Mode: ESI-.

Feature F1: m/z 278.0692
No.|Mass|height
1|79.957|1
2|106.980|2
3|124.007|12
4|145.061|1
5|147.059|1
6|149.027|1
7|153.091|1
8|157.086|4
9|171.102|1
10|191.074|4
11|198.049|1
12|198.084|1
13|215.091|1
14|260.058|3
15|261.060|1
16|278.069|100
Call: Ion C10H16NO6S-, likely [M-H]- of C10H17NO6S; structure open. Estimated probability 0.88. Observed at 264 s. Energy setting: 35.
Peaks:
- 106.980: C2H3O3S-
- 124.007: C2H6NO3S-
- 149.027: C5H9O3S-
- 153.091: C9H13O2-
- 157.086: C8H13O3-
- 171.102: C9H15O3-
- 191.074: C8H15O3S-
- 215.091: C10H15O5-
- 260.058: C10H14NO5S-
- 278.069: C10H16NO6S- (precursor)

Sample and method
Acquired on: Thermo Orbitrap Exploris 480
Study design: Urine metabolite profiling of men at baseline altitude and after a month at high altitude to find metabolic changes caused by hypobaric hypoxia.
This injection: run type: pooled QC; material: Urine; chromatography: Reversed phase; ACQUITY UPLC HSS C18 (100 x 2.1mm,1.8um); sample source: Solvent Mixture
Title: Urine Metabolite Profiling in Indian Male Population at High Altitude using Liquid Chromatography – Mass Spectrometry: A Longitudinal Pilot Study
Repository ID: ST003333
